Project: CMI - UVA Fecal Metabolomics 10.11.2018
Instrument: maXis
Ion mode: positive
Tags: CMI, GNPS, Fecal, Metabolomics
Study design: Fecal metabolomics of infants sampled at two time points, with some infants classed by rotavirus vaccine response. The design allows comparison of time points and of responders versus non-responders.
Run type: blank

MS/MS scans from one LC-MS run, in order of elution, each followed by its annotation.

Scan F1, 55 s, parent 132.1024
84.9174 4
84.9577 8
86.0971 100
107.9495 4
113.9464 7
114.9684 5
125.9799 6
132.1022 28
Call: Ion C6H14NO2+, likely [M+H]+ of C6H13NO2; structure open. Likely class: Carboxylic acids and derivatives.
Possible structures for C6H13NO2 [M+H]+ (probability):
Isoleucine, CCC(C)C(N)C(=O)O (13%)
Leucine, CC(C)CC(N)C(=O)O (5%)
something else (82%)
Annotated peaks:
86.0971 C5H12N+ loss of CH2O2
132.1022 C6H14NO2+ precursor

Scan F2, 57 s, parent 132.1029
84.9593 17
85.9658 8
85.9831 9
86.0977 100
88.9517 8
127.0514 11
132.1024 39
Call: Ion C6H14NO2+, likely [M+H]+ of C6H13NO2; structure open.
Possible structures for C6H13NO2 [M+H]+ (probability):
Leucine, CC(C)CC(N)C(=O)O (13%)
Isoleucine, CCC(C)C(N)C(=O)O (5%)
something else (82%)
Annotated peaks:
86.0977 C5H12N+ loss of CH2O2
132.1024 C6H14NO2+ precursor

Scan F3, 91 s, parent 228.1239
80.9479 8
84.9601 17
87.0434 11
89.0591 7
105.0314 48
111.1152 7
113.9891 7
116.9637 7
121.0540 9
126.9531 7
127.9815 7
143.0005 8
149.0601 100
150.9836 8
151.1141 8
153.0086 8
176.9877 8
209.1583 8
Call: Composition C11H18NO4+; not identified further.
Possible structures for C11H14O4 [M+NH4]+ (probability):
2-(2-Hydroxyethoxy)ethyl benzoate, O=C(OCCOCCO)c1ccccc1 (29%)
2-(methoxymethoxy)ethyl benzoate, COCOCCOC(=O)c1ccccc1 (4%)
something else (67%)
Annotated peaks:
87.0434 C4H7O2+
89.0591 C4H9O2+
149.0601 C9H9O2+ loss of C2H9NO2

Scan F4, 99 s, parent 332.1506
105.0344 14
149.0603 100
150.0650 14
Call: C18H18O5, seen as [M+NH4]+; assigned to Diethylene glycol dibenzoate, O=C(OCCOCCOC(=O)c1ccccc1)c1ccccc1.
Possible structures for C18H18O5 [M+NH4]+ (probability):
Diethylene glycol dibenzoate, O=C(OCCOCCOC(=O)c1ccccc1)c1ccccc1 (97%)
something else (3%)
Annotated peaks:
105.0344 C7H5O+ benzoyl
149.0603 C9H9O2+ (piece *CCOC(=O)c1ccccc1)

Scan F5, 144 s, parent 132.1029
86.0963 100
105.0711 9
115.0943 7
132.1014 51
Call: Ion C6H14NO2+, likely [M+H]+ of C6H13NO2; structure open. Likely class: Carboxylic acids and derivatives.
Possible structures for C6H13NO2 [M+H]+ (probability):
Isoleucine, CCC(C)C(N)C(=O)O (21%)
Leucine, CC(C)CC(N)C(=O)O (5%)
something else (74%)
Annotated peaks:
86.0963 C5H12N+ loss of CH2O2
132.1014 C6H14NO2+ precursor

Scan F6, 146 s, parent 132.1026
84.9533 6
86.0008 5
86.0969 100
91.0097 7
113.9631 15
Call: Ion C6H14NO2+, likely [M+H]+ of C6H13NO2; structure open. Likely class: Carboxylic acids and derivatives.
Possible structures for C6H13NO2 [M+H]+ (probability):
Isoleucine, CCC(C)C(N)C(=O)O (20%)
Leucine, CC(C)CC(N)C(=O)O (5%)
something else (75%)
Annotated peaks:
86.0969 C5H12N+ loss of CH2O2

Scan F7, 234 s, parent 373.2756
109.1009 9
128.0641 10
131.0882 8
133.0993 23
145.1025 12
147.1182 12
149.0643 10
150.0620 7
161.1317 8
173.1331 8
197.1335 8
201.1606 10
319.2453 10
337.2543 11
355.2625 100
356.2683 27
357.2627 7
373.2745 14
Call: Composition C24H37O3+; not identified further. Likely class: Steroids and steroid derivatives.
Annotated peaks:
109.1009 C8H13+
145.1025 C11H13+
147.1182 C11H15+
161.1317 C12H17+
173.1331 C13H17+
197.1335 C15H17+
337.2543 C24H33O+ loss of 2 H2O
355.2625 C24H35O2+ loss of H2O
373.2745 C24H37O3+ precursor

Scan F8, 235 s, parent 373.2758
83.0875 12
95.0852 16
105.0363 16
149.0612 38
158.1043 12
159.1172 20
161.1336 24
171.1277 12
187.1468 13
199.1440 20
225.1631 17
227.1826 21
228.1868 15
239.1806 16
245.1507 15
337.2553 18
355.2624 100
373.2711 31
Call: Composition C24H37O3+; not identified further. Likely class: Steroids and steroid derivatives.
Annotated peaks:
95.0852 C7H11+
149.0612 C9H9O2+
159.1172 C12H15+
161.1336 C12H17+
225.1631 C17H21+
228.1868 C17H24+•
239.1806 C18H23+
337.2553 C24H33O+ loss of 2 H2O
355.2624 C24H35O2+ loss of H2O
373.2711 C24H37O3+ precursor

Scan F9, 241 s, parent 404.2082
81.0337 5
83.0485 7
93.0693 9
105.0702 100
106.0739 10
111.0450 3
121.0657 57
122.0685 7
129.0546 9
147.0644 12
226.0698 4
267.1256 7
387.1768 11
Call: Ion C22H30NO6+, likely [M+NH4]+ of C22H26O6; structure open.
Possible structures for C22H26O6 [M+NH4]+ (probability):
Cc1ccc(C2OC3COC(c4ccc(C)cc4)OC3C(C(O)CO)O2)cc1 (47%)
Cc1ccc(C2OCC(C(O)C(O)C3COC(c4ccc(C)cc4)O3)O2)cc1 (9%)
Cc1ccccc1C1OC2COC(c3ccccc3C)OC2C(C(O)CO)O1 (4%)
Cc1ccc(C2OCC(C3OC(c4ccc(C)cc4)OC3C(O)CO)O2)cc1 (3%)
something else (37%)
Annotated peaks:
81.0337 C5H5O+
83.0485 C5H7O+
93.0693 C7H9+
105.0702 C8H9+
121.0657 C8H9O+
129.0546 C6H9O3+
147.0644 C6H11O4+

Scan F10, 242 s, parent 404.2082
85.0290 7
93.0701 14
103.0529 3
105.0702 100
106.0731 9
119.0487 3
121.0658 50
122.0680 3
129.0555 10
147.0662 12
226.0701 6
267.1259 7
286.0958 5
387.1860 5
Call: Ion C22H30NO6+, likely [M+NH4]+ of C22H26O6; structure open.
Possible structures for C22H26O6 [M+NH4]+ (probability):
Cc1ccc(C2OC3COC(c4ccc(C)cc4)OC3C(C(O)CO)O2)cc1 (47%)
Cc1ccc(C2OCC(C(O)C(O)C3COC(c4ccc(C)cc4)O3)O2)cc1 (9%)
Cc1ccccc1C1OC2COC(c3ccccc3C)OC2C(C(O)CO)O1 (4%)
Cc1ccc(C2OCC(C3OC(c4ccc(C)cc4)OC3C(O)CO)O2)cc1 (3%)
something else (37%)
Annotated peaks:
85.0290 C4H5O2+
93.0701 C7H9+
105.0702 C8H9+
121.0658 C8H9O+
129.0555 C6H9O3+
147.0662 C6H11O4+
226.0701 C10H12NO5+

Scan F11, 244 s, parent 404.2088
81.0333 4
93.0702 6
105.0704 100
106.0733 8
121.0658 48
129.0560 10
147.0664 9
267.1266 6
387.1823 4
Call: Ion C22H30NO6+, likely [M+NH4]+ of C22H26O6; structure open.
Possible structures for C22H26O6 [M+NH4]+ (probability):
Cc1ccc(C2OC3COC(c4ccc(C)cc4)OC3C(C(O)CO)O2)cc1 (47%)
Cc1ccc(C2OCC(C(O)C(O)C3COC(c4ccc(C)cc4)O3)O2)cc1 (9%)
Cc1ccccc1C1OC2COC(c3ccccc3C)OC2C(C(O)CO)O1 (4%)
Cc1ccc(C2OCC(C3OC(c4ccc(C)cc4)OC3C(O)CO)O2)cc1 (3%)
something else (37%)
Annotated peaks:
81.0333 C5H5O+
93.0702 C7H9+
105.0704 C8H9+
121.0658 C8H9O+
129.0560 C6H9O3+
147.0664 C6H11O4+
387.1823 C22H27O6+ loss of NH3

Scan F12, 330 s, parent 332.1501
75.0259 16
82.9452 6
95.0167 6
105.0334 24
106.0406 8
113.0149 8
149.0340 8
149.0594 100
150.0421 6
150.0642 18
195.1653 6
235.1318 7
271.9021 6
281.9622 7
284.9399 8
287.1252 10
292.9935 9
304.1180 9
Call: Composition C18H22NO5+; not identified further.
Annotated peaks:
105.0334 C7H5O+
149.0594 C9H9O2+
235.1318 C14H19O3+ loss of C4H3NO2
304.1180 C16H18NO5+ loss of C2H4

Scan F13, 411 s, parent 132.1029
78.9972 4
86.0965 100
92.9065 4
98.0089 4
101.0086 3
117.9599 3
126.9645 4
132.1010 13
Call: Ion C6H14NO2+, likely [M+H]+ of C6H13NO2; structure open. Likely class: Carboxylic acids and derivatives.
Possible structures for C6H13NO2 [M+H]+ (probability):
Isoleucine, CCC(C)C(N)C(=O)O (13%)
Leucine, CC(C)CC(N)C(=O)O (5%)
something else (82%)
Annotated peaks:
86.0965 C5H12N+ loss of CH2O2
132.1010 C6H14NO2+ precursor

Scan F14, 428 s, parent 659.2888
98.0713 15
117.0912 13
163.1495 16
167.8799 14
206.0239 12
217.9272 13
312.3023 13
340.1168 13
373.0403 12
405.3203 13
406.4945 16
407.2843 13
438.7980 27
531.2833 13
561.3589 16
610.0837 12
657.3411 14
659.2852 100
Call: No confident match or formula.

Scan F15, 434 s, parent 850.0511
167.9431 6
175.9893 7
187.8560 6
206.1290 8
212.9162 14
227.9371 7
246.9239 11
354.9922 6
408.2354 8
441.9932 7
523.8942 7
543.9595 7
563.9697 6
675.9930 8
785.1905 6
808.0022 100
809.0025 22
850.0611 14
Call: No annotation.

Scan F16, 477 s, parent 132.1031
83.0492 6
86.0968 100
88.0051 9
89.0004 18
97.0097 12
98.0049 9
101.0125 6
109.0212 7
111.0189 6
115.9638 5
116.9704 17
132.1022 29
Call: Ion C6H14NO2+, likely [M+H]+ of C6H13NO2; structure open.
Possible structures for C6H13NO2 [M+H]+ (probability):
Leucine, CC(C)CC(N)C(=O)O (13%)
Isoleucine, CCC(C)C(N)C(=O)O (6%)
Norleucine, CCCCC(N)C(=O)O (4%)
something else (77%)
Annotated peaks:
83.0492 C5H7O+ loss of CH7NO
86.0968 C5H12N+ loss of CH2O2
132.1022 C6H14NO2+ precursor

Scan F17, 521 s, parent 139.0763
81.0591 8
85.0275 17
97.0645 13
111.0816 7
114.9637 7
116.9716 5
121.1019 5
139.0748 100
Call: Ion C8H11O2+, likely [M+H]+ of C8H10O2; structure open.
Possible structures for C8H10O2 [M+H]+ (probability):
3-Acetyl-2,5-dimethylfuran, CC(=O)c1cc(C)oc1C (41%)
1,5-dimethyl-7-oxabicyclo[2.2.1]hept-5-en-2-one, CC1=CC2(C)OC1CC2=O (5%)
hexa-1,2,4-trienyl acetate, CC=CC=C=COC(C)=O (4%)
something else (50%)
Annotated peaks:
85.0275 C4H5O2+ loss of C4H6
97.0645 C6H9O+ loss of C2H2O
111.0816 C7H11O+ loss of CO
139.0748 C8H11O2+ precursor

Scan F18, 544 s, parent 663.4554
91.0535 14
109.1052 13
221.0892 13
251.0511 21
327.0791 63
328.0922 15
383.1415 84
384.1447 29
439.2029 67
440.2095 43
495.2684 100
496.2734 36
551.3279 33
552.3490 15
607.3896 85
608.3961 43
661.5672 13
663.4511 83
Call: Tentative: Tris(2,4-di-tert-butylphenyl)phosphate (C42H63O4P, [M+H]+), CC(C)(C)c1ccc(OP(=O)(Oc2ccc(C(C)(C)C)cc2C(C)(C)C)Oc2ccc(C(C)(C)C)cc2C(C)(C)C)c(C(C)(C)C)c1, or a close isomer. Compound class: Organic acids and derivatives > Organic phosphoric acids and derivatives.
Annotated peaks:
383.1415 C22H24O4P+
439.2029 C26H32O4P+
440.2095 C26H33O4P+•
495.2684 C30H40O4P+
551.3279 C34H48O4P+
607.3896 C38H56O4P+ loss of C4H8
608.3961 C38H57O4P+•
663.4511 C42H64O4P+ precursor
